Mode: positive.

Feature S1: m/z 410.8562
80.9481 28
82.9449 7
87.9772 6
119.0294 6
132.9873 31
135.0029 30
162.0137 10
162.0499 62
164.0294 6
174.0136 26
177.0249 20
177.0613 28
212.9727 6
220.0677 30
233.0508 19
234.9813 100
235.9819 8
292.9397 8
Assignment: Unknown. It comes off at 19 s.

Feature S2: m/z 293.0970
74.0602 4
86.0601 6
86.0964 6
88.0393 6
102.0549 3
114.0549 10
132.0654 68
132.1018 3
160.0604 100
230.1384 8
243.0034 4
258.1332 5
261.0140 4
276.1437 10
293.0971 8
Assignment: Putatively EDTA (C10H16N2O8, [M+H]+): O=C(O)CN(CCN(CC(=O)O)CC(=O)O)CC(=O)O. It comes off at 21 s.
Annotated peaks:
- 293.0971 precursor
- 160.0604 C6H10NO4+ from *CCN(CC(=O)O)CC(=O)O
- 132.0654 C5H10NO3+ (loss of C5H7NO5)
- 114.0549 C5H8NO2+ (loss of C5H9NO6)
- 102.0549 C4H8NO2+ (loss of C6H9NO6)
- 88.0393 C3H6NO2+
- 86.0601 C4H8NO+
- 74.0602 C3H8NO+

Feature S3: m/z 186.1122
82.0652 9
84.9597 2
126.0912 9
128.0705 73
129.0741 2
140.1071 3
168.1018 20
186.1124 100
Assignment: The ion is C9H16NO3+. Confidence 1.00. It comes off at 21 s.
Annotated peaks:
- 186.1124 precursor
- 168.1018 C9H14NO2+ (loss of H2O)
- 128.0705 C6H10NO2+ (loss of C3H6O)
- 126.0912 C7H12NO+ (loss of C2H4O2)
- 82.0652 C5H8N+ (loss of C4H8O3)

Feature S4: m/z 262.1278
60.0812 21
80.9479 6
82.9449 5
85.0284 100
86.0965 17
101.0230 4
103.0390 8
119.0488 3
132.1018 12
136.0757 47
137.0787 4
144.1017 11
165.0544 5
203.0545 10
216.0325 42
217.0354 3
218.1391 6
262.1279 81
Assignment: The ion is C11H20NO6+. Class: Fatty Acyls. Confidence 0.99. It comes off at 22 s.
Annotated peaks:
- 262.1279 precursor
- 218.1391 C10H20NO4+ (loss of CO2)
- 203.0545 C8H11O6+ (loss of C3H9N)
- 165.0544 C9H9O3+ (loss of C2H11NO3)
- 144.1017 C7H14NO2+ (loss of C4H6O4)
- 136.0757 C8H10NO+ (loss of C3H10O5)
- 132.1018 C6H14NO2+ (loss of C5H6O4)
- 103.0390 C4H7O3+ (loss of C7H13NO3)
- 101.0230 C4H5O3+ (loss of C7H15NO3)
- 86.0965 C5H12N+ (loss of C6H8O6)
- 85.0284 C4H5O2+ (loss of C7H15NO4)
- 60.0812 C3H10N+

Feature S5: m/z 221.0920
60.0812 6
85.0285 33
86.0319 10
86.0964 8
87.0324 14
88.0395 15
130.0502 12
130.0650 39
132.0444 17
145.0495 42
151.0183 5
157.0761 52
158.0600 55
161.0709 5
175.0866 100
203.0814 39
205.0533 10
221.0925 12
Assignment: C11H13N2O3+; most likely C11H12N2O3 as [M+H]+. No structure assigned. Confidence 0.98. It comes off at 26 s.
Annotated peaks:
- 221.0925 precursor
- 203.0814 C11H11N2O2+ (loss of H2O)
- 175.0866 C10H11N2O+ (loss of CH2O2)
- 161.0709 C9H9N2O+ (loss of C2H4O2)
- 158.0600 C10H8NO+ (loss of CH5NO2)
- 157.0761 C10H9N2+ (loss of CH2O2 + H2O)
- 132.0444 C8H6NO+ (loss of C3H7NO2)
- 130.0650 C9H8N+ (loss of C2H5NO3)
- 130.0502 C5H8NO3+ (loss of C6H5N)
- 88.0395 C3H6NO2+ (loss of C8H7NO)
- 85.0285 C4H5O2+ (loss of C7H8N2O)
Structure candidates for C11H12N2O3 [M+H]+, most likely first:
- 33% Oxindolylalanine, NC(CC1C(=O)Nc2ccccc21)C(=O)O
- 12% O=C(O)C1CC2(O)c3ccccc3NC2N1
- 5% O=CC1CC2(O)c3ccccc3NC2(O)N1
- 50% other

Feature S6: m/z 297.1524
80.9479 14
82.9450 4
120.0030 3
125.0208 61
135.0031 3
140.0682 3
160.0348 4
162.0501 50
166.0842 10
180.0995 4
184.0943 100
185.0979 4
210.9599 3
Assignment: Unassigned. It comes off at 18 s.

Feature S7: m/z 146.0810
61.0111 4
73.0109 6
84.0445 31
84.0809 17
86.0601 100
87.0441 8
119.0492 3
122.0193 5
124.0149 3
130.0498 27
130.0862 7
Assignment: Level 3: C6H11NO3 | [M+H]+ | 4-acetamidobutanoate or isomer | CC(=O)NCCCC(=O)O. It comes off at 26 s.
Annotated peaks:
- 87.0441 C4H7O2+ (loss of C2H5NO)
- 86.0601 C4H8NO+ (loss of C2H4O2)
- 84.0809 C5H10N+ (loss of CH2O3)

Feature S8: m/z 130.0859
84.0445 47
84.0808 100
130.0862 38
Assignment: The ion is C6H12NO2+. Confidence 1.00. It comes off at 14 s.
Annotated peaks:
- 130.0862 precursor
- 84.0808 C5H10N+ (loss of CH2O2)
- 84.0445 C4H6NO+ (loss of C2H6O)

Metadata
Species: Homo sapiens
Acquired on: Q Exactive
Preparation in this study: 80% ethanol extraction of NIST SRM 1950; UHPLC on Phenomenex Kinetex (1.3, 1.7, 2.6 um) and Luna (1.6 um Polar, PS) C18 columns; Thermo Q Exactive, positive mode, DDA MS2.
Run details: dose: dilution factor 1; extract: 80% ethanol; method: Kinetex 2.6 um C18; material: serum (NIST SRM 1950)
Project: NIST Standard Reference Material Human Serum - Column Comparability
Keywords: GNPS, NIST, Serum, Chromatography
